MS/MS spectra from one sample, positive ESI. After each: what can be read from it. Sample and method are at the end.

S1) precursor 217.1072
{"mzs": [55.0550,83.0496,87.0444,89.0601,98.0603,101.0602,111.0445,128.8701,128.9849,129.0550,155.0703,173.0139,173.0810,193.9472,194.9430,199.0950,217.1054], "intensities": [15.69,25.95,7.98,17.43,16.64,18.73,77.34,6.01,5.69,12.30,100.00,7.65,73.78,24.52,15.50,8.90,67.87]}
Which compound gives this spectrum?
Unknown. Retention time: 211 s.

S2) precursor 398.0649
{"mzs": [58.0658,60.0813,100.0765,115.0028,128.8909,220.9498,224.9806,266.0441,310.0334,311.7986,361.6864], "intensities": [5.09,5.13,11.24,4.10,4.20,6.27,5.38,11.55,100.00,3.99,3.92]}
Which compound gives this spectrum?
No annotation. Retention time: 215 s.

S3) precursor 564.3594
{"mzs": [73.0651,87.0446,89.0602,107.0707,114.9919,131.0704,133.0861,166.0772,177.1125,382.6728], "intensities": [1.70,11.27,100.00,1.88,1.20,1.98,40.09,1.31,7.92,1.19], "ann": ["C4H9O+","C4H7O2+","C4H9O2+","","","C6H11O3+","C6H13O3+","","C8H17O4+",""]}
What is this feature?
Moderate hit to dodecaethylene glycol, C(COCCOCCOCCOCCOCCOCCOCCO)OCCOCCOCCOCCO; C24H50O13 as [M+NH4]+. The formula is firmer than the structure. (Organooxygen compounds). Retention time: 223 s.

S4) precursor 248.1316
{"mzs": [55.0655,57.0341,67.0547,76.0221,89.0057,109.1015,122.0273,127.1119,159.0839,202.9847,224.8992], "intensities": [4.47,11.26,7.18,5.30,6.93,11.18,44.73,38.67,100.00,4.48,7.26], "ann": ["","C3H5O+","C5H7+","C2H6NS+","C3H5OS+","C8H13+","C3H8NO2S+","C8H15O+","C8H15OS+ (loss of C3H7NO2)","",""]}
Annotation?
Likely formula C11H21NO3S ([M+H]+, ion C11H22NO3S+). Class: Carboxylic acids and derivatives. Retention time: 235 s.
Chance of each structure for C11H21NO3S [M+H]+: CCCCCC(=O)CCSCC(N)C(=O)O (in silico), p=0.10 | not listed, p=0.90

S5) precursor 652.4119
{"mzs": [73.0652,87.0447,89.0603,131.0700,133.0860,177.1120,217.9375,217.9635], "intensities": [2.28,12.52,100.00,3.09,43.73,7.97,2.35,6.52], "ann": ["C4H9O+","C4H7O2+","C4H9O2+","C6H11O3+","C6H13O3+","C8H17O4+","",""]}
Best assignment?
[M+NH4]+ of C28H58O15. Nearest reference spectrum HO-PEG14-OH, OCCOCCOCCOCCOCCOCCOCCOCCOCCOCCOCCOCCOCCOCCO; the fit is partial, so an isomer is as likely. Retention time: 243 s.

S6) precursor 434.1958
{"mzs": [67.0549,71.0865,76.0221,84.0448,89.0063,99.0809,109.1016,116.0165,126.1288,127.1118,129.0661,130.0505,144.0122,159.0838,162.0220,167.0882,179.0485,184.1159,202.1258,233.0585,287.1415,359.1632], "intensities": [4.96,4.38,43.19,7.31,4.02,14.95,6.16,5.33,2.82,25.29,3.25,7.12,5.83,100.00,26.34,2.50,26.10,4.92,14.83,6.65,31.08,7.61], "ann": ["C5H7+","C5H11+","C2H6NS+","C4H6NO+","C3H5OS+","C6H11O+","C8H13+","C4H6NOS+","","C8H15O+","","C5H8NO3+","C5H6NO2S+","C8H15OS+","C5H8NO3S+","","C5H11N2O3S+","C10H18NS+","C10H20NOS+","","",""]}
Annotation?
Likely formula C18H31N3O7S ([M+H]+, ion C18H32N3O7S+). Class: Carboxylic acids and derivatives. Retention time: 262 s.
Chance of each structure for C18H31N3O7S [M+H]+: CCCCCC(=O)CCSCC(NC(=O)CCC(N)C(=O)O)C(=O)NCC(=O)O (in silico), p=0.21 | not listed, p=0.79

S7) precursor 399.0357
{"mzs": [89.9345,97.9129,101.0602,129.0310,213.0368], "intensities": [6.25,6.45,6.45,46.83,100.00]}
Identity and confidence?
Not annotated. Retention time: 265 s.

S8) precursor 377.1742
{"mzs": [57.0342,67.0549,71.0863,76.0221,83.0862,84.0449,89.0062,99.0808,105.0009,107.0495,109.1013,122.0273,127.1119,130.0500,142.0320,159.0839,188.0375,202.1262,234.0430,248.1317,251.0697,266.9532], "intensities": [4.85,3.93,1.52,9.09,1.32,19.95,1.90,2.49,5.05,14.78,6.20,76.95,29.81,7.31,4.86,100.00,9.69,3.95,1.63,10.12,2.93,1.34], "ann": ["C3H5O+","","","C2H6NS+","","C4H6NO+","","","C3H5O2S+","C7H7O+","C8H13+","C3H8NO2S+","C8H15O+","C5H8NO3+","C6H8NOS+","C8H15OS+","","","","C11H22NO3S+","",""]}
Best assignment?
Likely formula C16H28N2O6S ([M+H]+, ion C16H29N2O6S+). Class: Carboxylic acids and derivatives. Retention time: 271 s.
Chance of each structure for C16H28N2O6S [M+H]+: CCCCCC(=O)CCSCC(NC(=O)CCC(N)C(=O)O)C(=O)O (in silico), p=0.22 | not listed, p=0.78

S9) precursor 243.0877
{"mzs": [82.0584,106.0260,113.9258,172.0869,200.0824,216.0763,243.0876], "intensities": [2.78,3.15,2.64,26.95,3.01,22.29,100.00], "ann": ["","","","C10H10N3+ (loss of C2HNO2)","C11H10N3O+ (loss of HNCO)","","precursor"]}
Best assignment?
[M+H]+ of C12H10N4O2: lumichrome, Cc1cc2nc3[nH]c(=O)[nH]c(=O)c3nc2cc1C. Class: Pteridines and derivatives. Retention time: 275 s.
Chance of each structure for C12H10N4O2 [M+H]+: lumichrome, Cc1cc2nc3[nH]c(=O)[nH]c(=O)c3nc2cc1C, p=0.92 | not listed, p=0.08

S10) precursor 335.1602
{"mzs": [74.0973,77.8730,95.0854,122.0602,136.0756,164.0705,169.0666,182.0812,219.0833,303.3261], "intensities": [3.63,3.69,3.85,14.51,9.95,100.00,3.66,47.41,13.94,5.42], "ann": ["","","","C7H8NO+","C8H10NO+","C9H10NO2+","","C9H12NO3+","",""]}
What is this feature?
Ion formula C17H23N2O5+; adduct and structure open. Retention time: 284 s.
Chance of each structure for C17H22N2O5 [M+H]+: CC(=O)c1c(C)[nH]c(C(=O)N2CC3COCCC3(C(=O)O)C2)c1C, p=0.28 | not listed, p=0.72

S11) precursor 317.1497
{"mzs": [66.0354,106.0661,122.0601,132.0812,134.0599,135.0678,136.0758,140.1441,148.0757,149.0831,166.0864,174.0912,176.0708,177.0780,194.0814,194.1112,229.1335,257.1287,271.1438,299.1399,303.3311], "intensities": [1.19,3.12,2.68,4.86,6.35,3.12,20.74,1.20,83.84,2.67,72.66,11.53,11.42,2.43,100.00,1.78,9.75,4.88,12.57,3.80,1.75], "ann": ["","","","C9H10N+","C8H8NO+","","C8H10NO+","","C9H10NO+","","C9H12NO2+","C11H12NO+","C10H10NO2+","","C10H12NO3+","","C14H17N2O+ (loss of C3H4O3)","C15H17N2O2+ (loss of C2H4O2)","","",""]}
What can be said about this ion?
Likely formula C17H20N2O4 ([M+H]+, ion C17H21N2O4+). Retention time: 314 s.
Chance of each structure for C17H20N2O4 [M+H]+: Cc1c(C=O)[nH]c(Cc2[nH]c(C=O)c(C)c2CCC(=O)O)c1C (in silico), p=0.13 | Cc1c(C=O)[nH]c(Cc2[nH]c(C=O)c(CCC(=O)O)c2C)c1C (in silico), p=0.03 | not listed, p=0.84

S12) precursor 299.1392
{"mzs": [74.8731,122.0604,134.0607,135.0678,136.0758,148.0759,149.0839,174.0912,217.1705,217.1965,229.1348,257.1280,271.1434], "intensities": [3.60,6.34,4.43,14.25,16.43,100.00,7.56,11.95,11.38,14.94,7.76,11.30,5.51], "ann": ["","C7H8NO+","C8H8NO+","C8H9NO+•","C8H10NO+","C9H10NO+","","C11H12NO+","","","C14H17N2O+ (loss of C3H2O2)","",""]}
What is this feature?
Likely formula C17H18N2O3 ([M+H]+, ion C17H19N2O3+). Retention time: 314 s.

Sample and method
Source given for the study: environmental samples
Instrument: Q Exactive HF
Preparation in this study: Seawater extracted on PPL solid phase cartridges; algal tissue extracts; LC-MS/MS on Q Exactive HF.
Material: algal tissue extract
Setting: kelp forest site 2
Title: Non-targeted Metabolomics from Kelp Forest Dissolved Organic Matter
